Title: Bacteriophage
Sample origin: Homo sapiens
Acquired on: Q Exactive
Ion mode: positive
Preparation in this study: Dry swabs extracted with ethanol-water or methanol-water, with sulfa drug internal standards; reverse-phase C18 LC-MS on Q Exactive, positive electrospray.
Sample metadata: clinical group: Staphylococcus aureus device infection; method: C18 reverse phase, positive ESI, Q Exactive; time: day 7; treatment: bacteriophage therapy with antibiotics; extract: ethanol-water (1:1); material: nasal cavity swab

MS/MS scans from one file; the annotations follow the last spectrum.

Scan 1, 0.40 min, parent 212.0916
(73.0284 | 2)
(87.0441 | 73) "C4H7O2+"
(97.0285 | 4)
(98.0599 | 5) "C5H8NO+"
(126.0549 | 100) "C6H8NO2+"
(134.0602 | 2)
(138.0548 | 3)
(146.0233 | 2)
(148.0752 | 3)
(150.0553 | 2)
(152.0704 | 5) "C8H10NO2+"
(166.0491 | 4)
(166.0862 | 7) "C9H12NO2+"
(176.0707 | 4) "C10H10NO2+"
(180.0653 | 7) "C9H10NO3+"
(194.0448 | 15)
(194.0810 | 22) "C10H12NO3+"
(212.0916 | 94) "C10H14NO4+ (precursor)"
Scan 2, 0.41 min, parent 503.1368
(68.9131 | 5)
(74.0510 | 4)
(177.0160 | 27) "C7H6NaO4+"
(178.0235 | 10) "C7H7NaO4+•"
(179.0313 | 6) "C7H8NaO4+"
(185.0429 | 11) "C6H10NaO5+"
(309.0556 | 4)
(340.0774 | 13) "C13H17NaO9+•"
(341.0842 | 94) "C13H18NaO9+"
(457.8311 | 5)
(503.1368 | 100) "C19H28NaO14+ (precursor)"
Scan 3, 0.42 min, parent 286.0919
(70.0655 | 7) "C4H8N+"
(85.0288 | 8) "C4H5O2+"
(87.0440 | 7) "C4H7O2+"
(96.0447 | 9) "C5H6NO+"
(124.0393 | 62) "C6H6NO2+"
(126.0553 | 9) "C6H8NO2+"
(138.0548 | 7) "C7H8NO2+"
(150.0554 | 6) "C8H8NO2+"
(208.0613 | 7) "C10H10NO4+"
(222.0764 | 7) "C11H12NO4+"
(232.0607 | 9) "C12H10NO4+"
(240.0866 | 12) "C11H14NO5+"
(250.0715 | 13) "C12H12NO5+"
(254.0682 | 8)
(254.1016 | 7)
(268.0802 | 35)
(268.1182 | 10)
(286.0923 | 100) "C12H16NO7+ (precursor)"
Scan 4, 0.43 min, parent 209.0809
(87.0441 | 4) "C4H7O2+"
(93.0701 | 4) "C7H9+"
(103.0391 | 3)
(103.0542 | 9) "C8H7+"
(107.0490 | 7) "C7H7O+"
(121.0648 | 18) "C8H9O+"
(131.0491 | 18) "C9H7O+"
(135.0439 | 4) "C8H7O2+"
(145.0281 | 4)
(149.0597 | 33) "C9H9O2+"
(159.0440 | 16) "C10H7O2+"
(163.0389 | 8) "C9H7O3+"
(163.0753 | 5) "C10H11O2+"
(163.0960 | 4)
(177.0546 | 100) "C10H9O3+"
(181.0495 | 5) "C9H9O4+"
(191.0701 | 5) "C11H11O3+"
(209.0791 | 32) "C11H13O4+ (precursor)"
Scan 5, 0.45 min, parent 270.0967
(85.0285 | 8) "C4H5O2+"
(87.0442 | 8) "C4H7O2+"
(96.0444 | 15) "C5H6NO+"
(124.0390 | 9) "C6H6NO2+"
(134.0598 | 8) "C8H8NO+"
(136.0617 | 15)
(173.0115 | 7)
(188.0711 | 7) "C11H10NO2+"
(192.0658 | 12) "C10H10NO3+"
(206.0805 | 10) "C11H12NO3+"
(216.0652 | 9) "C12H10NO3+"
(234.0396 | 9)
(234.0766 | 15) "C12H12NO4+"
(238.0706 | 12) "C11H12NO5+"
(252.0499 | 10)
(252.0869 | 44) "C12H14NO5+"
(252.1239 | 10)
(270.0974 | 100) "C12H16NO6+ (precursor)"

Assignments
1 (212.0916): Ion C10H14NO4+, likely [M+H]+ of C10H13NO4; structure open.
Candidates for C10H13NO4 [M+H]+, with the chance of each: 12% 4-(3-hydroxy-2-methyl-4-oxo-1-pyridinyl)butanoic acid, Cc1c(O)c(=O)ccn1CCCC(=O)O; 4% 4-[5-hydroxy-2-(hydroxymethyl)pyridin-1-ium-1-yl]butanoate, O=C([O-])CCC[n+]1cc(O)ccc1CO; 84% something else
2 (503.1368): Ion C19H28NaO14+, likely [M+Na]+ of C19H28O14; structure open. Class: Organooxygen compounds. Estimated probability 0.99.
Candidates for C19H28O14 [M+Na]+, with the chance of each: 11% COc1cc(O)cc(OC2OC(CO)C(O)C(O)C2O)c1OC1OC(CO)C(O)C(O)C1O (in silico); 4% COc1c(OC2OC(CO)C(O)C(O)C2O)ccc(OC2OC(CO)C(O)C(O)C2O)c1O (in silico); 4% COc1cc(OC2OC(CO)C(O)C(O)C2O)cc(O)c1OC1OC(CO)C(O)C(O)C1O (in silico); 81% something else
3 (286.0919): The ion is C12H16NO7+. Estimated probability 0.99.
Candidates for C12H15NO7 [M+H]+, with the chance of each: 28% O=CC(O)C(O)C(O)C(O)COC(=O)c1ccncc1; 9% O=CC(OC(=O)c1ccncc1)C(O)C(O)C(O)CO (in silico); 63% something else
4 (209.0809): The ion is C11H13O4+. Estimated probability 1.00.
5 (270.0967): The ion is C12H16NO6+.
